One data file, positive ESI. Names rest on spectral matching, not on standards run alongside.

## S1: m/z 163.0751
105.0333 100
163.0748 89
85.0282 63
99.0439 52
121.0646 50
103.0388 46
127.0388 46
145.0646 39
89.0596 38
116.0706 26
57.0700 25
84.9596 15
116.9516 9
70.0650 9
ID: The ion is C10H11O2+. Elutes at 1.8 min.
Annotated peaks: 85.0282: C4H5O2+; 99.0439: C5H7O2+; 105.0333: C7H5O+; 121.0646: C8H9O+; 145.0646: C10H9O+; 163.0748: C10H11O2+ (precursor)

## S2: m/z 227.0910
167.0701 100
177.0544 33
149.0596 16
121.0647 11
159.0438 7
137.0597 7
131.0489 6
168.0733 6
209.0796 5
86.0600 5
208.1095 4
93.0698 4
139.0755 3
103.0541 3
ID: C11H15O5+; most likely C11H14O5 as [M+H]+. No structure assigned. Elutes at 1.8 min.
Annotated peaks: 121.0647: C8H9O+; 131.0489: C9H7O+; 137.0597: C8H9O2+; 149.0596: C9H9O2+; 159.0438: C10H7O2+; 167.0701: C9H11O3+; 177.0544: C10H9O3+; 209.0796: C11H13O4+

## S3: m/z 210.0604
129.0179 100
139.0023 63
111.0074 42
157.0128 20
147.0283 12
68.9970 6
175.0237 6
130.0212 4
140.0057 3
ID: [M+NH4]+, C6H8O7, O=C(O)CC(O)(CC(=O)O)C(=O)O, Citric acid [level 2] A positional isomer or stereoisomer could give the same spectrum. (Organic acids and derivatives > Carboxylic acids and derivatives). Elutes at 1.8 min.
Annotated peaks: 68.9970: C3HO2+; 111.0074: C5H3O3+; 129.0179: C5H5O4+; 147.0283: C5H7O5+; 157.0128: C6H5O5+; 175.0237: C6H7O6+

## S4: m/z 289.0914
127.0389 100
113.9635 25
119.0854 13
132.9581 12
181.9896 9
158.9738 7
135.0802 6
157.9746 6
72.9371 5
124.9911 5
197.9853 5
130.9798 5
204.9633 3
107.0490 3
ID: The ion is C12H17O8+. Elutes at 1.9 min.
Annotated peaks: 119.0854: C9H11+; 127.0389: C6H7O3+; 135.0802: C9H11O+

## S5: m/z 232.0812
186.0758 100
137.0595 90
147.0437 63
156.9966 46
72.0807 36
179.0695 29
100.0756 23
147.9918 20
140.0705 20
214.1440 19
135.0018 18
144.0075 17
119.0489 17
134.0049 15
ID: The ion is C9H14NO6+. Likely class: Carboxylic acids and derivatives. Elutes at 1.9 min.
Annotated peaks: 72.0807: C4H10N+; 100.0756: C5H10NO+; 119.0489: C8H7O+; 137.0595: C8H9O2+; 140.0705: C7H10NO2+; 186.0758: C8H12NO4+

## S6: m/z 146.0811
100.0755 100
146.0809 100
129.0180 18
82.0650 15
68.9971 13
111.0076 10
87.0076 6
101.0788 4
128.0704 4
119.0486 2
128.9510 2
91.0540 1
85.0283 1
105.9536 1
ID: C6H12NO3+; most likely C6H11NO3 as [M+H]+. No structure assigned. Likely class: Carboxylic acids and derivatives. Elutes at 1.9 min.
Annotated peaks: 68.9971: C3HO2+; 82.0650: C5H8N+; 87.0076: C3H3O3+; 100.0755: C5H10NO+; 146.0809: C6H12NO3+ (precursor)
Chance of each structure for C6H11NO3 [M+H]+: CN1CC(O)CC1C(=O)O 0.18; none of these 0.82

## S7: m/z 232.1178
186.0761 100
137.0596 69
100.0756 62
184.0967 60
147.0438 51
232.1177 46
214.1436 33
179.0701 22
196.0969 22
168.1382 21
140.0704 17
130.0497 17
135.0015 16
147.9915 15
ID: C10H18NO5+; most likely C10H17NO5 as [M+H]+. No structure assigned. Elutes at 1.9 min.
Annotated peaks: 100.0756: C5H10NO+; 130.0497: C5H8NO3+; 137.0596: C8H9O2+; 140.0704: C7H10NO2+; 147.0438: C9H7O2+; 179.0701: C10H11O3+; 184.0967: C9H14NO3+; 186.0761: C8H12NO4+; 196.0969: C10H14NO3+; 232.1177: C10H18NO5+ (precursor)

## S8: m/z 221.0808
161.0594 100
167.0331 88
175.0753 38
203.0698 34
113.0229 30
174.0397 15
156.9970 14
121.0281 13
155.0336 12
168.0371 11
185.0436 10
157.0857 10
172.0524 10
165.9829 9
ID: The ion is C12H13O4+. Elutes at 1.9 min.
Annotated peaks: 113.0229: C5H5O3+; 121.0281: C7H5O2+; 155.0336: C7H7O4+; 161.0594: C10H9O2+; 167.0331: C8H7O4+; 175.0753: C11H11O2+; 203.0698: C12H11O3+

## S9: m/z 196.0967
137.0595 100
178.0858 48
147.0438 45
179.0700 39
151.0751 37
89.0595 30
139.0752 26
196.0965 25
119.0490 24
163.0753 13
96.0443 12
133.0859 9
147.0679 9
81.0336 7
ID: The ion is C10H14NO3+. Elutes at 1.9 min.
Annotated peaks: 81.0336: C5H5O+; 89.0595: C4H9O2+; 96.0443: C5H6NO+; 119.0490: C8H7O+; 137.0595: C8H9O2+; 139.0752: C8H11O2+; 147.0438: C9H7O2+; 151.0751: C9H11O2+; 178.0858: C10H12NO2+; 179.0700: C10H11O3+; 196.0965: C10H14NO3+ (precursor)

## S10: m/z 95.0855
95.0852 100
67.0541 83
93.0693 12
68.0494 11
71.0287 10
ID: The ion is C7H11+. May be an in-source fragment. Elutes at 1.9 min.
Annotated peaks: 67.0541: C5H7+; 95.0852: C7H11+ (precursor)

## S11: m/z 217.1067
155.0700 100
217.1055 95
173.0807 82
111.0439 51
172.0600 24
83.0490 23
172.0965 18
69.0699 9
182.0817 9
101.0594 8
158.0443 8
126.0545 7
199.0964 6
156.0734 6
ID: The ion is C10H17O5+. Elutes at 1.9 min.
Annotated peaks: 69.0699: C5H9+; 83.0490: C5H7O+; 101.0594: C5H9O2+; 111.0439: C6H7O2+; 155.0700: C8H11O3+; 173.0807: C8H13O4+; 199.0964: C10H15O4+; 217.1055: C10H17O5+ (precursor)

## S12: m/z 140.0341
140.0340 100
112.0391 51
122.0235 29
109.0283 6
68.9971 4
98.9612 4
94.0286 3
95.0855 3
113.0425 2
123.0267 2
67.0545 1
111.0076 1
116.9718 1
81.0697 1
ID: The ion is C6H6NO3+. Elutes at 1.9 min.
Annotated peaks: 68.9971: C3HO2+; 94.0286: C5H4NO+; 112.0391: C5H6NO2+; 122.0235: C6H4NO2+; 140.0340: C6H6NO3+ (precursor)

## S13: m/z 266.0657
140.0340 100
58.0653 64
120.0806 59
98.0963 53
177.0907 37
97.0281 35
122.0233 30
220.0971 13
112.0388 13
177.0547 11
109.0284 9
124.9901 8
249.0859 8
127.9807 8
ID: C12H12NO6+; most likely C12H11NO6 as [M+H]+. No structure assigned. Elutes at 1.9 min.
Annotated peaks: 97.0281: C5H5O2+; 109.0284: C6H5O2+; 112.0388: C5H6NO2+; 120.0806: C8H10N+; 122.0233: C6H4NO2+; 140.0340: C6H6NO3+; 177.0547: C10H9O3+
Chance of each structure for C12H11NO6 [M+H]+: Nitecapone, CC(=O)C(=Cc1cc(O)c(O)c([N+](=O)[O-])c1)C(C)=O 0.16; 4-(2,3,4-trihydroxyanilino)benzene-1,2,3-triol, Oc1ccc(Nc2ccc(O)c(O)c2O)c(O)c1O 0.04; none of these 0.80

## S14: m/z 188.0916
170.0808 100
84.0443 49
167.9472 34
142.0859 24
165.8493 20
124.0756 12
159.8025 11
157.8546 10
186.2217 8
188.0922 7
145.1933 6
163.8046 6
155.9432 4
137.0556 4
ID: C8H14NO4+; most likely C8H13NO4 as [M+H]+. No structure assigned. Elutes at 2.0 min.
Annotated peaks: 84.0443: C4H6NO+; 124.0756: C7H10NO+; 142.0859: C7H12NO2+; 170.0808: C8H12NO3+; 188.0922: C8H14NO4+ (precursor)

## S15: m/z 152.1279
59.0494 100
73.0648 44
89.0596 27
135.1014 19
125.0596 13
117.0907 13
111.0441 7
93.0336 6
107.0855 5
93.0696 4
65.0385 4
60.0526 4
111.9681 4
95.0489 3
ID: C6H18NO3+; most likely C6H14O3 as [M+NH4]+. No structure assigned. Likely class: Organooxygen compounds. Elutes at 2.0 min.
Annotated peaks: 59.0494: C3H7O+; 73.0648: C4H9O+; 89.0596: C4H9O2+; 117.0907: C6H13O2+; 135.1014: C6H15O3+

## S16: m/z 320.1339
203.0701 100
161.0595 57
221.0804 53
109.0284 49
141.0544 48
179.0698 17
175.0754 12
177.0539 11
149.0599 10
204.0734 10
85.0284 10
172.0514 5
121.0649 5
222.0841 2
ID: The ion is C13H22NO8+. Elutes at 2.0 min.
Annotated peaks: 85.0284: C4H5O2+; 109.0284: C6H5O2+; 121.0649: C8H9O+; 141.0544: C7H9O3+; 149.0599: C9H9O2+; 161.0595: C10H9O2+; 175.0754: C11H11O2+; 177.0539: C10H9O3+; 179.0698: C10H11O3+; 203.0701: C12H11O3+; 221.0804: C12H13O4+

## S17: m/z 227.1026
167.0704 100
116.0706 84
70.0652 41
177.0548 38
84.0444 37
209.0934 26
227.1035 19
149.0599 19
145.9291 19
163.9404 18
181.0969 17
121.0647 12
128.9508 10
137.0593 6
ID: C10H15N2O4+; most likely C10H14N2O4 as [M+H]+. No structure assigned. Likely class: Carboxylic acids and derivatives. Elutes at 2.0 min.
Annotated peaks: 70.0652: C4H8N+; 84.0444: C4H6NO+; 116.0706: C5H10NO2+; 121.0647: C8H9O+; 137.0593: C8H9O2+; 149.0599: C9H9O2+; 167.0704: C9H11O3+; 181.0969: C9H13N2O2+; 227.1035: C10H15N2O4+ (precursor)

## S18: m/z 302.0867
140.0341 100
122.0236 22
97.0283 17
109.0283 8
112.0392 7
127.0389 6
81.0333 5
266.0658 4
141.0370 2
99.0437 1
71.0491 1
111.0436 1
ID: The ion is C12H16NO8+. Elutes at 2.0 min.
Annotated peaks: 81.0333: C5H5O+; 97.0283: C5H5O2+; 109.0283: C6H5O2+; 112.0392: C5H6NO2+; 122.0236: C6H4NO2+; 127.0389: C6H7O3+; 140.0341: C6H6NO3+

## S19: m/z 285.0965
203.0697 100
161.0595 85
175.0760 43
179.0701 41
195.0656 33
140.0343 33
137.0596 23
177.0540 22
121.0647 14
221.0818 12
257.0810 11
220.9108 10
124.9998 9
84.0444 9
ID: The ion is C13H17O7+. Elutes at 2.0 min.
Annotated peaks: 121.0647: C8H9O+; 137.0596: C8H9O2+; 161.0595: C10H9O2+; 175.0760: C11H11O2+; 177.0540: C10H9O3+; 179.0701: C10H11O3+; 195.0656: C10H11O4+; 203.0697: C12H11O3+

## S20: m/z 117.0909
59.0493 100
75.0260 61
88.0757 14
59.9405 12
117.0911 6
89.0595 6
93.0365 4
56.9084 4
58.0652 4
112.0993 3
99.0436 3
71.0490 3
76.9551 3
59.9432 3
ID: The ion is C6H13O2+. Elutes at 2.0 min.
Annotated peaks: 59.0493: C3H7O+; 89.0595: C4H9O2+; 117.0911: C6H13O2+ (precursor)

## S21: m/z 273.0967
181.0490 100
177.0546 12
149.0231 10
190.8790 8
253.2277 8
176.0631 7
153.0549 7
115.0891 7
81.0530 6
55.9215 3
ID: The ion is C12H17O7+. Elutes at 2.0 min.
Annotated peaks: 149.0231: C8H5O3+; 153.0549: C8H9O3+; 177.0546: C10H9O3+; 181.0490: C9H9O4+
Chance of each structure for C12H16O7 [M+H]+: COc1cc(C(=O)OC(CO)CO)cc(OC)c1O 0.26; COc1cc(C(=O)C(O)C(O)CO)cc(OC)c1O 0.11; CCOC(=O)CC(O)C(O)c1ccc(C(=O)OC)o1 0.07; none of these 0.56

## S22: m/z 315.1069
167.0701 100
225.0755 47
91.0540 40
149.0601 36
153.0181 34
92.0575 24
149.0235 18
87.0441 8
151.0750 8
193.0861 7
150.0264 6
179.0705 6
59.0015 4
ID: Ion formula probably C14H19O8+. Elutes at 2.1 min.
Annotated peaks: 87.0441: C4H7O2+; 91.0540: C7H7+; 149.0235: C8H5O3+; 149.0601: C9H9O2+; 151.0750: C9H11O2+; 153.0181: C7H5O4+; 167.0701: C9H11O3+; 179.0705: C10H11O3+; 193.0861: C11H13O3+; 225.0755: C11H13O5+

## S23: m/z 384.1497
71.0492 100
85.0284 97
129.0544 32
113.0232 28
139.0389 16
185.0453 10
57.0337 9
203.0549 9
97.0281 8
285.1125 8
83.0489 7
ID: The ion is C14H26NO11+. Likely class: Organooxygen compounds. Elutes at 2.1 min.
Annotated peaks: 57.0337: C3H5O+; 71.0492: C4H7O+; 83.0489: C5H7O+; 85.0284: C4H5O2+; 97.0281: C5H5O2+; 113.0232: C5H5O3+; 129.0544: C6H9O3+; 139.0389: C7H7O3+; 203.0549: C8H11O6+

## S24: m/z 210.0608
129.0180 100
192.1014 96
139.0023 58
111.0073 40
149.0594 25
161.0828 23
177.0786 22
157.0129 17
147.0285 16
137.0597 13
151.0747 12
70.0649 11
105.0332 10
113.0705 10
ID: C6H12NO7+; most likely C6H8O7 as [M+NH4]+. No structure assigned. Elutes at 2.2 min.
Annotated peaks: 111.0073: C5H3O3+; 129.0180: C5H5O4+; 147.0285: C5H7O5+; 157.0129: C6H5O5+
Chance of each structure for C6H8O7 [M+NH4]+: Citric acid, O=C(O)CC(O)(CC(=O)O)C(=O)O 0.43; 2-(dioxiran-3-ylmethyl)-2-hydroxybutanedioic acid, O=C(O)CC(O)(CC1OO1)C(=O)O 0.03; none of these 0.54

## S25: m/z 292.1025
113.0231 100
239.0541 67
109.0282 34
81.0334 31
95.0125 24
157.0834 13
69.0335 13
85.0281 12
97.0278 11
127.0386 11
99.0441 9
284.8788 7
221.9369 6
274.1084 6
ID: The ion is C11H18NO8+. Elutes at 2.2 min.
Annotated peaks: 69.0335: C4H5O+; 81.0334: C5H5O+; 85.0281: C4H5O2+; 95.0125: C5H3O2+; 97.0278: C5H5O2+; 99.0441: C5H7O2+; 109.0282: C6H5O2+; 113.0231: C5H5O3+; 127.0386: C6H7O3+; 239.0541: C11H11O6+

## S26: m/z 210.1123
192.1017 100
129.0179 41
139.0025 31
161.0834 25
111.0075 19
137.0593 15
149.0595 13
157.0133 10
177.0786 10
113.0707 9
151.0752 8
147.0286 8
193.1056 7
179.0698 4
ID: The ion is C11H16NO3+. Elutes at 2.2 min.
Annotated peaks: 111.0075: C5H3O3+; 137.0593: C8H9O2+; 149.0595: C9H9O2+; 151.0752: C9H11O2+; 161.0834: C10H11NO+•; 192.1017: C11H14NO2+

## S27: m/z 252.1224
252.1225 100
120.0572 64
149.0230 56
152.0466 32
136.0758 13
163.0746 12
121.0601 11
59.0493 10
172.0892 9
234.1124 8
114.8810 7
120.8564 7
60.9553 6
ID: The ion is C13H18NO4+. Elutes at 2.3 min.
Annotated peaks: 59.0493: C3H7O+; 120.0572: C8H8O+•; 136.0758: C8H10NO+; 149.0230: C8H5O3+; 152.0466: C8H8O3+•; 163.0746: C10H11O2+; 234.1124: C13H16NO3+; 252.1225: C13H18NO4+ (precursor)

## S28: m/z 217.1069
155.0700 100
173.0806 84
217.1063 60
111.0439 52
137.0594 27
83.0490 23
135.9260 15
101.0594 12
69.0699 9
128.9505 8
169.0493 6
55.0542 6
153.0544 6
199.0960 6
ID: The ion is C10H17O5+. Elutes at 2.3 min.
Annotated peaks: 55.0542: C4H7+; 69.0699: C5H9+; 83.0490: C5H7O+; 101.0594: C5H9O2+; 111.0439: C6H7O2+; 137.0594: C8H9O2+; 153.0544: C8H9O3+; 155.0700: C8H11O3+; 169.0493: C8H9O4+; 173.0806: C8H13O4+; 199.0960: C10H15O4+; 217.1063: C10H17O5+ (precursor)

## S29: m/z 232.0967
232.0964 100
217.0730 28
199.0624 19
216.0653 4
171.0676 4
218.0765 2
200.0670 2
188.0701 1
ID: C13H14NO3+; most likely C13H13NO3 as [M+H]+. No structure assigned. Elutes at 2.4 min.
Annotated peaks: 171.0676: C11H9NO+•; 199.0624: C12H9NO2+•; 216.0653: C12H10NO3+; 217.0730: C12H11NO3+•; 232.0964: C13H14NO3+ (precursor)
Chance of each structure for C13H13NO3 [M+H]+: COc1ccc2cc3c(nc2c1OC)OCC3 (in silico) 0.10; none of these 0.90

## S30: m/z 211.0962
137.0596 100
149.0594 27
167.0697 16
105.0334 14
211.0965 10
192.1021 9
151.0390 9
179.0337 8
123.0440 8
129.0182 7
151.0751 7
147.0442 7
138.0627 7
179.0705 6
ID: The ion is C11H15O4+. Elutes at 2.4 min.
Annotated peaks: 105.0334: C7H5O+; 123.0440: C7H7O2+; 129.0182: C5H5O4+; 137.0596: C8H9O2+; 147.0442: C9H7O2+; 149.0594: C9H9O2+; 151.0390: C8H7O3+; 151.0751: C9H11O2+; 167.0697: C9H11O3+; 179.0705: C10H11O3+; 211.0965: C11H15O4+ (precursor)

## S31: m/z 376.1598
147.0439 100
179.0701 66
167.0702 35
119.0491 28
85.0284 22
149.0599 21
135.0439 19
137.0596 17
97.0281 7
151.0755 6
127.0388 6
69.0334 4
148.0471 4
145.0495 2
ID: C16H26NO9+; most likely C16H22O9 as [M+NH4]+. No structure assigned. Elutes at 2.4 min.
Annotated peaks: 69.0334: C4H5O+; 85.0284: C4H5O2+; 97.0281: C5H5O2+; 119.0491: C8H7O+; 127.0388: C6H7O3+; 135.0439: C8H7O2+; 137.0596: C8H9O2+; 147.0439: C9H7O2+; 149.0599: C9H9O2+; 151.0755: C9H11O2+; 167.0702: C9H11O3+; 179.0701: C10H11O3+
Chance of each structure for C16H22O9 [M+NH4]+: COc1cc(C2OC2CO)ccc1OC1OC(CO)C(O)C(O)C1O (in silico) 0.06; COc1cc(C2OC3OC(CO)C(O)C(O)C3OC2CO)ccc1O 0.05; none of these 0.89

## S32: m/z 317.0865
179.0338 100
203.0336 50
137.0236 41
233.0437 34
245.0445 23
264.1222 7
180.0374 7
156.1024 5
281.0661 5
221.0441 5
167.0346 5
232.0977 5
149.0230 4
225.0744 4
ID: C13H17O9+; most likely C13H16O9 as [M+H]+. No structure assigned. Elutes at 2.5 min.
Annotated peaks: 137.0236: C7H5O3+; 149.0230: C8H5O3+; 167.0346: C8H7O4+; 179.0338: C9H7O4+; 203.0336: C11H7O4+; 221.0441: C11H9O5+; 233.0437: C12H9O5+; 245.0445: C13H9O5+; 281.0661: C13H13O7+

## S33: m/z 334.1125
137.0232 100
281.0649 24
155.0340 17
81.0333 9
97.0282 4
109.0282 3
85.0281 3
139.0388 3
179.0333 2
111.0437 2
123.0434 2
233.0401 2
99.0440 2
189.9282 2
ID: C13H20NO9+; most likely C13H16O9 as [M+NH4]+. No structure assigned. Elutes at 2.5 min.
Annotated peaks: 81.0333: C5H5O+; 137.0232: C7H5O3+; 155.0340: C7H7O4+; 281.0649: C13H13O7+

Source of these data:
The study covers: Aspergillaceae sp., Meruliaceae sp.
MS platform: Q Exactive Plus
Extract: 50/50 methanol/water
Material: unwetted wood shavings
Study: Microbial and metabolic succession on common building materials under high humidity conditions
